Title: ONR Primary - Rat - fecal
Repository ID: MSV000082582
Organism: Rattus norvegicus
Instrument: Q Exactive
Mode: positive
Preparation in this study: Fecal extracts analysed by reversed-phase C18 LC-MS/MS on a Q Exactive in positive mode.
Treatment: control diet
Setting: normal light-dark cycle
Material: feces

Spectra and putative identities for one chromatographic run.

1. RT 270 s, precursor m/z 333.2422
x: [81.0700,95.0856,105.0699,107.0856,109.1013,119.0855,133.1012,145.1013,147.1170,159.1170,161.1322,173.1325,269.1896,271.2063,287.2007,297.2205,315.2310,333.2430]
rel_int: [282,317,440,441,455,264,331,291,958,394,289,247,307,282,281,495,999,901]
annotation: ["C6H9+","C7H11+","C8H9+","C8H11+","C8H13+","C9H11+","C10H13+","C11H13+","C11H15+","C12H15+","C12H17+","C13H17+","C19H25O+","C19H27O+","C19H27O2+","C21H29O+","C21H31O2+","precursor"]
What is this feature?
C21H33O3+; most likely C21H32O3 as [M+H]+. No structure assigned. Estimated probability 0.83.
Candidates for C21H32O3 [M+H]+, with the chance of each: 0.24 Alfaxalone, CC(=O)C1CCC2C3CCC4CC(O)CCC4(C)C3C(=O)CC12C; 0.06 CC(=O)C1CCC2C3CCC4CCC(O)CC4(C)C3C(=O)CC12C; 0.05 CC(=O)C1CCC2C3CCC4CCCC(O)C4(C)C3C(=O)CC12C; 0.05 CC(=O)C1CCC2C3CCC4CC(O)C(=O)CC4(C)C3CCC12C; 0.03 CC(=O)C1CCC2(C)C(CCC3C4CCC(=O)OC4(C)CCC32)C1 (in silico); 0.57 none of these

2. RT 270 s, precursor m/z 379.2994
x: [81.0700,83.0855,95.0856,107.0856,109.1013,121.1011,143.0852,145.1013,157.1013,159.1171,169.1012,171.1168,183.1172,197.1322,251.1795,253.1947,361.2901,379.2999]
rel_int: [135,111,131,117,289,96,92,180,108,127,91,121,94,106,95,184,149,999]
annotation: ["C6H9+","C6H11+","C7H11+","C8H11+","C8H13+","C9H13+","C11H11+","C11H13+","C12H13+","C12H15+","C13H13+","C13H15+","C14H15+","C15H17+","C19H23+","C19H25+","C27H37+","precursor"]
Which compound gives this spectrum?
Composition C27H39O+; not identified further. Likely class: Steroids and steroid derivatives. Estimated probability 1.00.

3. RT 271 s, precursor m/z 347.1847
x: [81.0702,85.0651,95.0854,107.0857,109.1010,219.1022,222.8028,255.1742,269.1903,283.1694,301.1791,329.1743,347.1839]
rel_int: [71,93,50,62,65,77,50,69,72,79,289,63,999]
annotation: ["C6H9+","C5H9O+","C7H11+","C8H11+","C8H13+","C13H15O3+",null,"C18H23O+","C19H25O+","C19H23O2+","C19H25O3+","C20H25O4+","precursor"]
Best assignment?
C20H27O5+; most likely C20H26O5 as [M+H]+. No structure assigned. Estimated probability 0.89.

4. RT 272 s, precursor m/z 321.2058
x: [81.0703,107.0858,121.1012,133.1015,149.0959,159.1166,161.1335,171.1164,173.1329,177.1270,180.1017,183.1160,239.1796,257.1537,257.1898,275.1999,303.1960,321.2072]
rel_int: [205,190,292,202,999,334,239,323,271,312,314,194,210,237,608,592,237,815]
annotation: ["C6H9+","C8H11+","C9H13+","C10H13+","C10H13O+","C12H15+","C12H17+","C13H15+","C13H17+","C12H17O+",null,null,"C18H23+","C17H21O2+","C18H25O+","C18H27O2+","C19H27O3+","precursor"]
What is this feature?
C19H29O4+; most likely C19H28O4 as [M+H]+. No structure assigned. Estimated probability 0.73.

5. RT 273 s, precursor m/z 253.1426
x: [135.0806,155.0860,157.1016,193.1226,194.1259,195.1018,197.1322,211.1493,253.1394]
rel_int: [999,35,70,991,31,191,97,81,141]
annotation: ["C9H11O+",null,"C12H13+","C12H17O2+",null,"C11H15O3+",null,null,null]
Which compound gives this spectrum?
C14H21O4+; most likely C14H20O4 as [M+H]+. No structure assigned. Estimated probability 0.92.

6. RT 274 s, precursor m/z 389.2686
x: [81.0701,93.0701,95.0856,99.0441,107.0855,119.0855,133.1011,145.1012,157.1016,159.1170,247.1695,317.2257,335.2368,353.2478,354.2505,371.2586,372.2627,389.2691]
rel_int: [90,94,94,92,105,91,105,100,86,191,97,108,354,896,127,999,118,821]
annotation: ["C6H9+","C7H9+","C7H11+","C5H7O2+","C8H11+","C9H11+","C10H13+","C11H13+","C12H13+","C12H15+","C16H23O2+","C24H29+","C24H31O+","C24H33O2+",null,"C24H35O3+",null,"precursor"]
Best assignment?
Composition C24H37O4+; not identified further. Likely class: Steroids and steroid derivatives. Estimated probability 1.00.

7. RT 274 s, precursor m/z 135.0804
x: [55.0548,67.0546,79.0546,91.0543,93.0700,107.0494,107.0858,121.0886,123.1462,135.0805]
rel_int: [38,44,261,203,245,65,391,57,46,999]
annotation: ["C4H7+","C5H7+","C6H7+","C7H7+","C7H9+","C7H7O+","C8H11+",null,null,"precursor"]
What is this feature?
Composition C9H11O+; not identified further. Estimated probability 1.00.

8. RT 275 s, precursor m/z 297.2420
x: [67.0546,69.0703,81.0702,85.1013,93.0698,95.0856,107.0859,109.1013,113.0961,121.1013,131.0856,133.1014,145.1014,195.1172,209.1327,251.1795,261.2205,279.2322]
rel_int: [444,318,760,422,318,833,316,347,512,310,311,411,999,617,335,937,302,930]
annotation: ["C5H7+","C5H9+","C6H9+","C6H13+","C7H9+","C7H11+","C8H11+","C8H13+","C7H13O+","C9H13+","C10H11+","C10H13+","C11H13+",null,null,null,"C18H29O+","C18H31O2+"]
What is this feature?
Composition C18H33O3+; not identified further. Estimated probability 0.92.

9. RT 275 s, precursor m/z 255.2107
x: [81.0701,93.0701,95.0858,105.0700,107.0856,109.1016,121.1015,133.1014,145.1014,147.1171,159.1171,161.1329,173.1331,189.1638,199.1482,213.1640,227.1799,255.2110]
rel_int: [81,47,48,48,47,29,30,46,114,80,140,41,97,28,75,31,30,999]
annotation: ["C6H9+","C7H9+","C7H11+","C8H9+","C8H11+","C8H13+","C9H13+","C10H13+","C11H13+","C11H15+","C12H15+","C12H17+","C13H17+","C14H21+","C15H19+","C16H21+","C17H23+","precursor"]
Identity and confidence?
Composition C19H27+; not identified further. Likely class: Steroids and steroid derivatives. Estimated probability 1.00.

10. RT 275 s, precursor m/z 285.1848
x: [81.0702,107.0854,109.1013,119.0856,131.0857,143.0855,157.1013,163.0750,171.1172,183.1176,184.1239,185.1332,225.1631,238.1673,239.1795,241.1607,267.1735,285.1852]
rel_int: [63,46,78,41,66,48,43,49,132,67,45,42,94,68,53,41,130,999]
annotation: ["C6H9+","C8H11+","C8H13+","C9H11+","C10H11+","C11H11+","C12H13+","C10H11O2+","C13H15+","C14H15+",null,"C14H17+","C17H21+",null,"C18H23+",null,"C19H23O+","precursor"]
What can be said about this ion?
Composition C19H25O2+; not identified further. Estimated probability 1.00.

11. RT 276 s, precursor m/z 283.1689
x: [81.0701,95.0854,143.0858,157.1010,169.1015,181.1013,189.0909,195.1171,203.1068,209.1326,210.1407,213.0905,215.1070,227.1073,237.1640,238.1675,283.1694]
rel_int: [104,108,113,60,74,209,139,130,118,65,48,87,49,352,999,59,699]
annotation: ["C6H9+","C7H11+","C11H11+","C12H13+","C13H13+","C14H13+","C12H13O2+","C15H15+","C13H15O2+","C16H17+",null,"C14H13O2+","C14H15O2+","C15H15O2+","C18H21+",null,"precursor"]
What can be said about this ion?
Composition C19H23O2+; not identified further. Estimated probability 0.90.

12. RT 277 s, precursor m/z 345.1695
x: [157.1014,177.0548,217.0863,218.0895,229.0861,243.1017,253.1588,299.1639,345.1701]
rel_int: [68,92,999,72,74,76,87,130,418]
annotation: ["C12H13+","C10H9O3+","C13H13O3+",null,"C14H13O3+","C15H15O3+","C18H21O+","C19H23O3+","precursor"]
Best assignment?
Composition C20H25O5+; not identified further. Likely class: Prenol lipids. Estimated probability 1.00.

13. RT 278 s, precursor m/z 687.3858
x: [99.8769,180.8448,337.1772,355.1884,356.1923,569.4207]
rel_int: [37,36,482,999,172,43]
annotation: [null,null,"C20H26NaO3+","C20H28NaO4+",null,null]
What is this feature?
Composition C40H56NaO8+; not identified further. Estimated probability 0.96.

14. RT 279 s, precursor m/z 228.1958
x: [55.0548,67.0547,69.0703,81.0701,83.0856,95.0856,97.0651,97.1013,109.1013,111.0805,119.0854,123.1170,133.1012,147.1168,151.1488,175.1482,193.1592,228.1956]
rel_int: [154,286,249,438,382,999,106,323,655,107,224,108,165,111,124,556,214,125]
annotation: ["C4H7+","C5H7+","C5H9+","C6H9+","C6H11+","C7H11+","C6H9O+","C7H13+","C8H13+","C7H11O+","C9H11+","C9H15+","C10H13+","C11H15+","C11H19+","C13H19+","C13H21O+","precursor"]
What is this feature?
Composition C13H26NO2+; not identified further. Likely class: Fatty Acyls. Estimated probability 1.00.

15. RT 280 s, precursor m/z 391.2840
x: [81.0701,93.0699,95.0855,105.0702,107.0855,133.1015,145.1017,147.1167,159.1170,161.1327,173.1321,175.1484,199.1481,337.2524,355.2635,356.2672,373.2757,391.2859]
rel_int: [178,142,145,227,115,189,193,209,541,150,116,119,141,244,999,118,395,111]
annotation: ["C6H9+","C7H9+","C7H11+","C8H9+","C8H11+","C10H13+","C11H13+","C11H15+","C12H15+","C12H17+","C13H17+","C13H19+","C15H19+","C24H33O+","C24H35O2+",null,"C24H37O3+","precursor"]
What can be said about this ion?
C24H39O4+; most likely C24H38O4 as [M+H]+. No structure assigned. Likely class: Steroids and steroid derivatives. Estimated probability 0.81.
Candidates for C24H38O4 [M+H]+, with the chance of each: 0.09 CC(CCC(=O)O)C1CCC2C3CC(=O)C4CC(O)CCC4(C)C3CCC12C; 0.05 3beta,7beta-Dihydroxychol-5-en-24-oic Acid, CC(CCC(=O)O)C1CCC2C3C(O)C=C4CC(O)CCC4(C)C3CCC12C; 0.86 none of these

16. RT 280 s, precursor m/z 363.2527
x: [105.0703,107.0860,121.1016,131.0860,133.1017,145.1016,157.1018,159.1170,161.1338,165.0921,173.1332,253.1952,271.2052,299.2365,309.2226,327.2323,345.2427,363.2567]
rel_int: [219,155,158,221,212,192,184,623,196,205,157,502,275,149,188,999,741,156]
annotation: ["C8H9+","C8H11+","C9H13+","C10H11+","C10H13+","C11H13+","C12H13+","C12H15+",null,"C10H13O2+","C13H17+","C19H25+","C19H27O+","C21H31O+","C22H29O+","C22H31O2+","C22H33O3+","precursor"]
What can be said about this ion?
C22H35O4+; most likely C22H34O4 as [M+H]+. No structure assigned. Likely class: Steroids and steroid derivatives. Estimated probability 0.83.
Candidates, with the chance of each: 0.12 Dinorhyocholic acid, CC(C(=O)O)C1CCC2C3C(O)C(O)C4CC(O)CCC4(C)C3CCC12C as [M+H-H2O]+; 0.09 CC1C(=O)OC2CC3C4CCC5CC(O)C(O)CC5(C)C4CCC3(C)C21 as [M+H]+; 0.08 CC(C(=O)O)C1CCC2C3CCC4CC(O)CCC4(C)C3C(=O)CC12C as [M+H]+; 0.07 Dinoravicholic acid, CC(C(=O)O)C1C(O)CC2C3C(O)CC4CC(O)CCC4(C)C3CCC21C as [M+H-H2O]+; 0.64 none of these

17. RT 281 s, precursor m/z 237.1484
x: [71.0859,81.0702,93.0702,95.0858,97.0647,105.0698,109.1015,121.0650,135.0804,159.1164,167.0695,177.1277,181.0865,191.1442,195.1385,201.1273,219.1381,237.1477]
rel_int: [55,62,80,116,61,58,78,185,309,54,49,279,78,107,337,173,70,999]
annotation: ["C5H11+","C6H9+","C7H9+","C7H11+","C6H9O+","C8H9+","C8H13+","C8H9O+","C9H11O+","C12H15+","C9H11O3+","C12H17O+","C10H13O3+","C13H19O+","C12H19O2+","C14H17O+","C14H19O2+","precursor"]
Identity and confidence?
C14H21O3+; most likely C14H20O3 as [M+H]+. No structure assigned. Estimated probability 0.71.
Candidates for C14H20O3 [M+H]+, with the chance of each: 0.06 3,4-diacetyl-2-pentylcyclopent-2-en-1-one, CCCCCC1=C(C(C)=O)C(C(C)=O)CC1=O; 0.05 Cc1c2oc(c1C)CCC(=O)OCCCCC2; 0.03 foedanolide, CCCCC1C(=O)C(C)=C(C)C12CCC(=O)O2; 0.03 CCCCCc1oc(C=CC(=O)O)c(C)c1C (in silico); 0.83 none of these

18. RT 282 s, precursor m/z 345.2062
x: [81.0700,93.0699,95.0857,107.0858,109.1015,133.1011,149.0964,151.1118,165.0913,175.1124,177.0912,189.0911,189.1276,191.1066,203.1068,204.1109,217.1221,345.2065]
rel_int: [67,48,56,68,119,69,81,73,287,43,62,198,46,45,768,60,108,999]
annotation: ["C6H9+","C7H9+","C7H11+","C8H11+","C8H13+","C10H13+","C10H13O+","C10H15O+","C10H13O2+","C12H15O+","C11H13O2+","C12H13O2+","C13H17O+","C12H15O2+","C13H15O2+",null,"C14H17O2+","precursor"]
Which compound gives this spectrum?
C21H29O4+; most likely C21H28O4 as [M+H]+. No structure assigned. Estimated probability 0.81.
Candidates for C21H28O4 [M+H]+, with the chance of each: 0.15 CC(=CCCC1(C)C=Cc2c(C)c(O)c(C)c(C)c2O1)CCC(=O)O (in silico); 0.85 none of these

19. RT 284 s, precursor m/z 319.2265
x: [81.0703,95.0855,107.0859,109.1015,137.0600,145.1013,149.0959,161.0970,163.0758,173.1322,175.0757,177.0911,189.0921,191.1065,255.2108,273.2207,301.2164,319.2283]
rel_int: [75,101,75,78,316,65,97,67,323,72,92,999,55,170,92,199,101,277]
annotation: ["C6H9+","C7H11+","C8H11+","C8H13+","C8H9O2+","C11H13+","C10H13O+","C11H13O+","C10H11O2+","C13H17+","C11H11O2+","C11H13O2+","C12H13O2+","C12H15O2+","C19H27+","C19H29O+","C20H29O2+","precursor"]
What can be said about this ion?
Composition C20H31O3+; not identified further. Estimated probability 1.00.

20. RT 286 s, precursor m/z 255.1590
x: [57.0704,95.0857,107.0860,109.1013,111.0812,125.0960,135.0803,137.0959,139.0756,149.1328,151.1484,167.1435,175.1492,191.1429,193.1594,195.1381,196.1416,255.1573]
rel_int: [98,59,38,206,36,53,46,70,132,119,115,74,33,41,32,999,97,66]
annotation: ["C4H9+","C7H11+",null,"C8H13+",null,"C8H13O+","C9H11O+","C9H13O+","C8H11O2+","C11H17+","C11H19+","C11H19O+",null,"C13H19O+",null,"C12H19O2+",null,"precursor"]
What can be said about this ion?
C14H23O4+; most likely C14H22O4 as [M+H]+. No structure assigned. Estimated probability 0.91.

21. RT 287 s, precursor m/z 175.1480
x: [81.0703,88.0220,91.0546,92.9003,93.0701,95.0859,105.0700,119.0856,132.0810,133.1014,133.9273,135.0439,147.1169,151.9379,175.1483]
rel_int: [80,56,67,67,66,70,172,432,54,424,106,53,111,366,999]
annotation: ["C6H9+",null,"C7H7+",null,"C7H9+","C7H11+","C8H9+","C9H11+",null,"C10H13+",null,null,"C11H15+",null,"precursor"]
What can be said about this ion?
Composition C13H19+; not identified further. Estimated probability 1.00.

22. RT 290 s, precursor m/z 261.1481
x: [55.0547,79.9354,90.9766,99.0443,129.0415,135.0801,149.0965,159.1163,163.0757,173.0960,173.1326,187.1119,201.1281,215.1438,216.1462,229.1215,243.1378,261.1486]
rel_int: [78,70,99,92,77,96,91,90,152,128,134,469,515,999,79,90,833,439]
annotation: ["C4H7+",null,null,"C5H7O2+",null,"C9H11O+","C10H13O+","C12H15+","C10H11O2+","C12H13O+","C13H17+","C13H15O+","C14H17O+","C15H19O+",null,"C15H17O2+","C16H19O2+","precursor"]
Which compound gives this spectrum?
Composition C16H21O3+; not identified further. Estimated probability 0.99.

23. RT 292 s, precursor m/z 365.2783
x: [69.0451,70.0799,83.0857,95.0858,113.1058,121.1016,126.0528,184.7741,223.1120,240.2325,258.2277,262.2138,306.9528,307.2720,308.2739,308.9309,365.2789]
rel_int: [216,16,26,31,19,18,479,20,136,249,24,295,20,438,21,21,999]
annotation: ["C3H5N2+",null,"C6H11+","C7H11+",null,null,"C4H9NNaO2+",null,null,"C15H30NO+",null,"C15H29NNaO+",null,"C17H36N2NaO+",null,null,"precursor"]
Best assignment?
[M+Na]+ of C19H38N2O3: Lauramidopropyl betaine, CCCCCCCCCCCC(=O)NCCC[N+](C)(C)CC(=O)[O-], or an isomer much like it. Likely class: Carboxylic acids and derivatives. Estimated probability 0.91.
Candidates for C19H38N2O3 [M+Na]+, with the chance of each: 0.91 Lauramidopropyl betaine, CCCCCCCCCCCC(=O)NCCC[N+](C)(C)CC(=O)[O-]; 0.09 none of these

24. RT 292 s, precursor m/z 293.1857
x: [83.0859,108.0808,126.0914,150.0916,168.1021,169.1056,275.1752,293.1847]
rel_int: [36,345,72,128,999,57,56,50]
annotation: [null,"C7H10N+","C7H12NO+","C9H12NO+","C9H14NO2+",null,"C16H23N2O2+","precursor"]
Annotation?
Composition C16H25N2O3+; not identified further. Estimated probability 0.98.

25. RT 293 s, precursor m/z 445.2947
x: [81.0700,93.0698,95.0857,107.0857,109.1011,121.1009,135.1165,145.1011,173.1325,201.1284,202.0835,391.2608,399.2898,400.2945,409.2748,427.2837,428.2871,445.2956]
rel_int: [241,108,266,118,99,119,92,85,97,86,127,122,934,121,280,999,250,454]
annotation: ["C6H9+","C7H9+","C7H11+","C8H11+","C8H13+","C9H13+","C10H15+","C11H13+","C13H17+","C14H17O+",null,null,"C26H39O3+",null,"C27H37O3+","C27H39O4+",null,"precursor"]
Best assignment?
Composition C27H41O5+; not identified further. Estimated probability 0.99.

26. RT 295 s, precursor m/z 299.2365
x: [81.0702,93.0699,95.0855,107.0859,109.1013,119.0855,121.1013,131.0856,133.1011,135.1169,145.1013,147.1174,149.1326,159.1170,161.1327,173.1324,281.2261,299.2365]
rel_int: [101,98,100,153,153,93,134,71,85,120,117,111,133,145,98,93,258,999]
annotation: ["C6H9+","C7H9+","C7H11+","C8H11+","C8H13+","C9H11+","C9H13+","C10H11+","C10H13+","C10H15+","C11H13+","C11H15+","C11H17+","C12H15+","C12H17+","C13H17+","C21H29+","precursor"]
What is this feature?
Composition C21H31O+; not identified further. Likely class: Steroids and steroid derivatives. Estimated probability 1.00.

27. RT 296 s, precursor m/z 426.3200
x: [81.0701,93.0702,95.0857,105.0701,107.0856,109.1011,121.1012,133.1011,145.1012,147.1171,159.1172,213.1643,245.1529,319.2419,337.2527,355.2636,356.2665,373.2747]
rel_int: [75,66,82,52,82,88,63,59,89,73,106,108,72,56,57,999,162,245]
annotation: ["C6H9+","C7H9+","C7H11+","C8H9+","C8H11+","C8H13+","C9H13+","C10H13+","C11H13+","C11H15+","C12H15+","C16H21+",null,null,"C24H33O+","C24H35O2+",null,"C24H37O3+"]
What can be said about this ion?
C24H40O5, seen as [M+NH4]+. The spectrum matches cholic acid, CC(CCC(=O)O)C1CCC2C3C(O)CC4CC(O)CCC4(C)C3CC(O)C12C (MSI level 2). Class: Lipids and lipid-like molecules / Steroids and steroid derivatives.

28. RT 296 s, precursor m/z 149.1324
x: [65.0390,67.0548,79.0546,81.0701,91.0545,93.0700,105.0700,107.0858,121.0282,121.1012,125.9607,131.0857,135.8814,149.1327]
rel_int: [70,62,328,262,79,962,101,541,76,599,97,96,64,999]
annotation: ["C5H5+","C5H7+","C6H7+","C6H9+","C7H7+","C7H9+","C8H9+","C8H11+",null,"C9H13+",null,null,null,"precursor"]
Identity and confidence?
Composition C11H17+; not identified further. Estimated probability 1.00.

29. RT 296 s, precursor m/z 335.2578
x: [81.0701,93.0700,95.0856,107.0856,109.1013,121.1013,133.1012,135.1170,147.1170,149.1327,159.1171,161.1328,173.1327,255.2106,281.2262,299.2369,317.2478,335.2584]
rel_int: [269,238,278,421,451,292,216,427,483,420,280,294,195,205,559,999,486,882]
annotation: [null,null,"C7H11+","C8H11+","C8H13+","C9H13+","C10H13+","C10H15+","C11H15+","C11H17+","C12H15+","C12H17+","C13H17+","C19H27+","C21H29+","C21H31O+","C21H33O2+","precursor"]
Best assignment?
[M+H]+ of C21H34O3. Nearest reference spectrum 11-Keto-pregnanediol, C1(C(C)O)CCC2C3CCC4CC(O)CCC4(C)C3C(=O)CC12C; the fit is partial, so an isomer is as likely. Class: Steroids and steroid derivatives.
